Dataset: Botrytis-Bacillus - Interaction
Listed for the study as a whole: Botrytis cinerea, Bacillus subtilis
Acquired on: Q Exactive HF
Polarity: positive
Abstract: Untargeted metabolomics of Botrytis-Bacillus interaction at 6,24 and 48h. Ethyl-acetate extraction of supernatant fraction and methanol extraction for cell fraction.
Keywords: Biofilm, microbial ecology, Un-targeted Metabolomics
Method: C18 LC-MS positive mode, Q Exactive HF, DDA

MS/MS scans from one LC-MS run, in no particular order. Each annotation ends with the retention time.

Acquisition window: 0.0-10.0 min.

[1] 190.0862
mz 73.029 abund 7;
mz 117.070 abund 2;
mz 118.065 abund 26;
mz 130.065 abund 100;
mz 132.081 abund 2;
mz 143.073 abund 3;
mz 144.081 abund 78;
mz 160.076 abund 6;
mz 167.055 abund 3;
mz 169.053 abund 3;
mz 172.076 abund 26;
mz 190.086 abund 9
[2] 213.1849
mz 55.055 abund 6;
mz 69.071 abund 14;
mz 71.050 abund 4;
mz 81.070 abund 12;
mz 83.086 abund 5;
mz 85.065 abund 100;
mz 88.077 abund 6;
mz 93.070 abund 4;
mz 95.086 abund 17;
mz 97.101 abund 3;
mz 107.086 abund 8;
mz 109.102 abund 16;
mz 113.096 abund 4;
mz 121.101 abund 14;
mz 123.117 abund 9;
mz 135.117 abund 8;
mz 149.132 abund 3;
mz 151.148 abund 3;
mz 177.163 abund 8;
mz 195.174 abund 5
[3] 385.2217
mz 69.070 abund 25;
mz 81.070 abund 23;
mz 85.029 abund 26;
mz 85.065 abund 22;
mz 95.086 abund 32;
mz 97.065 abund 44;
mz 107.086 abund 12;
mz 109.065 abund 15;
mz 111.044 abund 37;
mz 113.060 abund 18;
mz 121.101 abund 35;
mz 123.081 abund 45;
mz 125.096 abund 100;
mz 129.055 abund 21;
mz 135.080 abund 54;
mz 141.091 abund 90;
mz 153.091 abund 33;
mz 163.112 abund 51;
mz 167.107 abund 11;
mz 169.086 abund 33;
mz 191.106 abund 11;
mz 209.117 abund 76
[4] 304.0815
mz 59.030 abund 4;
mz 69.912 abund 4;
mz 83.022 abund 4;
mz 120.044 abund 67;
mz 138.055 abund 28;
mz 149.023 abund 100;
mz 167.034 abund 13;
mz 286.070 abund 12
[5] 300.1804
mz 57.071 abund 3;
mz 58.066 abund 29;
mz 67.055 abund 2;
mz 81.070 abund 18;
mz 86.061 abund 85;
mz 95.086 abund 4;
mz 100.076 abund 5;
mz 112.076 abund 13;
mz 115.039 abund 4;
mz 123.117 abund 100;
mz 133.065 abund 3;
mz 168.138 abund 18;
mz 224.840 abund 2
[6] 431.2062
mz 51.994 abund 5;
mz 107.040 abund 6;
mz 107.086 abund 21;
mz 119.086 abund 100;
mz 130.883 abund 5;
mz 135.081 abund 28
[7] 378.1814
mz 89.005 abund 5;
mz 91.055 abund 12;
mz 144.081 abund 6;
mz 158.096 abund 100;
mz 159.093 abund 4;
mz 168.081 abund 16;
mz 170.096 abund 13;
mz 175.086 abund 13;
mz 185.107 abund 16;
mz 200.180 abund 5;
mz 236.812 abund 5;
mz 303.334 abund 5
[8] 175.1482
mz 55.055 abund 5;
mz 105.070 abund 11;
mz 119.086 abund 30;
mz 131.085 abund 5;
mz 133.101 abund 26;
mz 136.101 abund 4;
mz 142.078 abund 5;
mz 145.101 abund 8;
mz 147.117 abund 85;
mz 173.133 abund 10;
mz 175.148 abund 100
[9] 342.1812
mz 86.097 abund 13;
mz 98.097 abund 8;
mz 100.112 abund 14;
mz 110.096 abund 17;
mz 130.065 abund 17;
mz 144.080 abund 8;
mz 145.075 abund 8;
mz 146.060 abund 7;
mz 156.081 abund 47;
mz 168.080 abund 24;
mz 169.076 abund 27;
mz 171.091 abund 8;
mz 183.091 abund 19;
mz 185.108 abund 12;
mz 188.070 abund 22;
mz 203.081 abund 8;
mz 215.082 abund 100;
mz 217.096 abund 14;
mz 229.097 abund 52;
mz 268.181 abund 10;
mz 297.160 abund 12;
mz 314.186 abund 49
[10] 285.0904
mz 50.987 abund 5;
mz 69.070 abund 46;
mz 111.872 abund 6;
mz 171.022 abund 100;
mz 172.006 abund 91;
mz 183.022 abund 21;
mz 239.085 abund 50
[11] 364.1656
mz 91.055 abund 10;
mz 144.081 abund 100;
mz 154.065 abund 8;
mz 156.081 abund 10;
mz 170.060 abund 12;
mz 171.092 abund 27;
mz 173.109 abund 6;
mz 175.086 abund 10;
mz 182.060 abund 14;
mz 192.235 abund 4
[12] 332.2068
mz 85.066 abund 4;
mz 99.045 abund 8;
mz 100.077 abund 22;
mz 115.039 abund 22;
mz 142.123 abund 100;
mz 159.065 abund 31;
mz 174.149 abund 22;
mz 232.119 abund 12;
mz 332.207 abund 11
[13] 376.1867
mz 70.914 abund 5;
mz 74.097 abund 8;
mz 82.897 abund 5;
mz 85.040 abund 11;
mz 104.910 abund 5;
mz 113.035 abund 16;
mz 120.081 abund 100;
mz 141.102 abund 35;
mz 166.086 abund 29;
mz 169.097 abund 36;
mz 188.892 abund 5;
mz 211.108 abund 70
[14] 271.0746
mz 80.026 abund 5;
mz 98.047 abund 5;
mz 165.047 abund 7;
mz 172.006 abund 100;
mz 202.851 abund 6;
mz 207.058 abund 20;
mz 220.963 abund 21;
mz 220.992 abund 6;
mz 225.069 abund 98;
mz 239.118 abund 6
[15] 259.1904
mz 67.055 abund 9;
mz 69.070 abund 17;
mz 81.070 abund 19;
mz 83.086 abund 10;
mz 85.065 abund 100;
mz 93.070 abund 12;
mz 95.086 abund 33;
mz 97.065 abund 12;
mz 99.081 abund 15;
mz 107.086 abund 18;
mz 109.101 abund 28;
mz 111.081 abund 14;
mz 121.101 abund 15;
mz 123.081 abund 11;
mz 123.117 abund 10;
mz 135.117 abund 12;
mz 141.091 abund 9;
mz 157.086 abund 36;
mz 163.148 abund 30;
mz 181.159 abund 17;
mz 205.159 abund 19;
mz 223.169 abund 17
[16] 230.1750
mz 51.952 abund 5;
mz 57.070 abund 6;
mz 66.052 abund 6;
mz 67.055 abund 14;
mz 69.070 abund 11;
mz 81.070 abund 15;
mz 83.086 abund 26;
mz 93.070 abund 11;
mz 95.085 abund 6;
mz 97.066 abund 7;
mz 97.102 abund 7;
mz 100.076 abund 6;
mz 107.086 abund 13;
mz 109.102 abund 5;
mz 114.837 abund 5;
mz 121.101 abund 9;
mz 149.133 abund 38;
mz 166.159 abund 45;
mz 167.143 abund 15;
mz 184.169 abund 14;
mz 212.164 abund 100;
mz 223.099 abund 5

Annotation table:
1 (190.0862): Level 3: related to the [M+H]+ ion of Indolelactic acid, O=C(O)C(O)Cc1c[nH]c2ccccc12, with -O (-15.9949 Da). Ion C11H12NO2+, neutral C11H11NO2. The link is tentative. Elutes at 3.9 min.
Fragment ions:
190.086: precursor
172.076: C11H10NO+ loss of H2O
160.076: C10H10NO+ loss of CH2O
144.081: C10H10N+ loss of CH2O2
132.081: C9H10N+ loss of C2H2O2
130.065: C9H8N+ loss of C2H4O2
118.065: C8H8N+ loss of C3H4O2
117.070: C9H9+ loss of C2H3NO2
2 (213.1849): Composition C13H25O2+; not identified further. Elutes at 4.3 min.
Fragment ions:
195.174: C13H23O+ loss of H2O
177.163: C13H21+ loss of 2 H2O
135.117: C10H15+ loss of C3H10O2
123.117: C9H15+ loss of C4H10O2
109.102: C8H13+
107.086: C8H11+
95.086: C7H11+
93.070: C7H9+
85.065: C5H9O+
83.086: C6H11+
81.070: C6H9+
69.071: C5H9+
55.055: C4H7+
3 (385.2217): C20H33O7+; most likely C20H32O7 as [M+H]+. No structure assigned. Elutes at 3.9 min.
Chance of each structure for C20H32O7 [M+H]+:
CCCCC(O)C=CC(=O)OC1C(C)OC2(CO)CC(C)C(=O)OC2C1C 11%
Botcinin E, CCCCC(O)C=CC(=O)OC1C(C)OC2(C)C(O)C(C)C(=O)OC2C1C 7%
not listed 82%
Fragment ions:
209.117: C12H17O3+
191.106: C12H15O2+
169.086: C9H13O3+
167.107: C10H15O2+
163.112: C11H15O+
153.091: C9H13O2+
141.091: C8H13O2+
135.080: C9H11O+
129.055: C6H9O3+
125.096: C8H13O+
123.081: C8H11O+
121.101: C9H13+
113.060: C6H9O2+
111.044: C6H7O2+
109.065: C7H9O+
107.086: C8H11+
97.065: C6H9O+
95.086: C7H11+
85.065: C5H9O+
85.029: C4H5O2+
81.070: C6H9+
69.070: C5H9+
4 (304.0815): C15H14NO6+; most likely C15H13NO6 as [M+H]+. No structure assigned. Elutes at 3.1 min.
Fragment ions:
167.034: C8H7O4+
149.023: C8H5O3+
138.055: C7H8NO2+
120.044: C7H6NO+
5 (300.1804): Composition C15H26NO5+; not identified further. Elutes at 3.8 min.
Fragment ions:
168.138: C10H18NO+
123.117: C9H15+
115.039: C5H7O3+
112.076: C6H10NO+
100.076: C5H10NO+
86.061: C4H8NO+
81.070: C6H9+
58.066: C3H8N+
6 (431.2062): Composition C24H31O7+; not identified further. Elutes at 4.2 min.
Fragment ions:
135.081: C9H11O+
119.086: C9H11+
107.086: C8H11+
7 (378.1814): C22H24N3O3+; most likely C22H23N3O3 as [M+H]+. No structure assigned. Class: Carboxylic acids and derivatives. Elutes at 2.9 min.
Chance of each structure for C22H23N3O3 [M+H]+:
CC1NC(C(=O)NC(Cc2ccccc2)C(=O)O)Cc2c1[nH]c1ccccc21 (in silico) 18%
not listed 82%
Fragment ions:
185.107: C12H13N2+
175.086: C10H11N2O+
170.096: C12H12N+
168.081: C12H10N+
159.093: C10H11N2+
158.096: C11H12N+
144.081: C10H10N+
91.055: C7H7+
8 (175.1482): Composition C13H19+; not identified further. Elutes at 3.0 min.
Fragment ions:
175.148: precursor
147.117: C11H15+ loss of C2H4
145.101: C11H13+ loss of C2H6
133.101: C10H13+ loss of C3H6
131.085: C10H11+ loss of C3H8
119.086: C9H11+ loss of C4H8
105.070: C8H9+ loss of C5H10
55.055: C4H7+
9 (342.1812): C19H24N3O3+; most likely C19H23N3O3 as [M+H]+. No structure assigned. Elutes at 3.0 min.
Fragment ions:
297.160: C18H21N2O2+ loss of CH3NO
268.181: C17H22N3+ loss of C2H2O3
229.097: C13H13N2O2+
215.082: C12H11N2O2+
203.081: C11H11N2O2+
188.070: C11H10NO2+
185.108: C12H13N2+
171.091: C11H11N2+
169.076: C11H9N2+
168.080: C12H10N+
156.081: C11H10N+
146.060: C9H8NO+
144.080: C10H10N+
130.065: C9H8N+
110.096: C7H12N+
100.112: C6H14N+
98.097: C6H12N+
86.097: C5H12N+
10 (285.0904): C12H17N2O4S+; most likely C12H16N2O4S as [M+H]+. No structure assigned. Class: Carboxylic acids and derivatives. Elutes at 3.8 min.
Fragment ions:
239.085: C11H15N2O2S+ loss of CH2O2
183.022: C7H7N2O2S+
172.006: C6H6NO3S+
171.022: C6H7N2O2S+
69.070: C5H9+
11 (364.1656): C21H22N3O3+; most likely C21H21N3O3 as [M+H]+. No structure assigned. Class: Carboxylic acids and derivatives. Elutes at 2.7 min.
Chance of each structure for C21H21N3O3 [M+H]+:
O=C(O)C(Cc1ccccc1)NC(=O)C1Cc2c([nH]c3ccccc23)CN1 (in silico) 15%
O=C(O)C(Cc1ccccc1)NC(=O)N1CCc2c([nH]c3ccccc23)C1 4%
not listed 81%
Fragment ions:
182.060: C12H8NO+
175.086: C10H11N2O+
171.092: C11H11N2+
170.060: C11H8NO+
156.081: C11H10N+
154.065: C11H8N+
144.081: C10H10N+
91.055: C7H7+
12 (332.2068): Best ion formula, uncertain: C16H30NO6+. Elutes at 2.9 min.
Fragment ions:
332.207: precursor
232.119: C10H18NO5+
174.149: C9H20NO2+
159.065: C7H11O4+
142.123: C8H16NO+
115.039: C5H7O3+
100.077: C5H10NO+
99.045: C5H7O2+
13 (376.1867): C19H26N3O5+; most likely C19H25N3O5 as [M+H]+. No structure assigned. Class: Carboxylic acids and derivatives. Elutes at 3.1 min.
Chance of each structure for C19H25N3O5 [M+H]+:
CC(C)CC1NC(=O)C(CC(=O)NC(Cc2ccccc2)C(=O)O)NC1=O (in silico) 22%
not listed 78%
Fragment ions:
211.108: C10H15N2O3+
169.097: C8H13N2O2+
166.086: C9H12NO2+
141.102: C7H13N2O+
120.081: C8H10N+
113.035: C4H5N2O2+
85.040: C3H5N2O+
74.097: C4H12N+
14 (271.0746): C11H15N2O4S+; most likely C11H14N2O4S as [M+H]+. No structure assigned. Class: Carboxylic acids and derivatives. Elutes at 3.3 min.
Chance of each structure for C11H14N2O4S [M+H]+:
CC(=O)c1nc(C(=O)NC(C(=O)O)C(C)C)cs1 (in silico) 22%
not listed 78%
Fragment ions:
225.069: C10H13N2O2S+ loss of CH2O2
172.006: C6H6NO3S+ loss of C5H9NO
15 (259.1904): Composition C14H27O4+; not identified further. Elutes at 3.6 min.
Fragment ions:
223.169: C14H23O2+ loss of 2 H2O
205.159: C14H21O+ loss of 3 H2O
181.159: C12H21O+ loss of C2H6O3
163.148: C12H19+ loss of C2H8O4
157.086: C8H13O3+
141.091: C8H13O2+
135.117: C10H15+
123.117: C9H15+
123.081: C8H11O+
121.101: C9H13+
111.081: C7H11O+
109.101: C8H13+
107.086: C8H11+
99.081: C6H11O+
97.065: C6H9O+
95.086: C7H11+
93.070: C7H9+
85.065: C5H9O+
83.086: C6H11+
81.070: C6H9+
69.070: C5H9+
67.055: C5H7+
16 (230.1750): C12H24NO3+; most likely C12H23NO3 as [M+H]+. No structure assigned. Elutes at 3.6 min.
Chance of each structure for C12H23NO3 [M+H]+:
12-amino-12-oxododecanoic acid, NC(=O)CCCCCCCCCCC(=O)O (in silico) 21%
not listed 79%
Fragment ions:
212.164: C12H22NO2+ loss of H2O
184.169: C11H22NO+ loss of CH2O2
167.143: C11H19O+ loss of CH5NO2
166.159: C11H20N+ loss of CH2O2 + H2O
149.133: C11H17+ loss of CH7NO3
121.101: C9H13+
109.102: C8H13+
107.086: C8H11+
100.076: C5H10NO+
97.102: C7H13+
97.066: C6H9O+
95.085: C7H11+
93.070: C7H9+
83.086: C6H11+
81.070: C6H9+
69.070: C5H9+
67.055: C5H7+
57.070: C4H9+
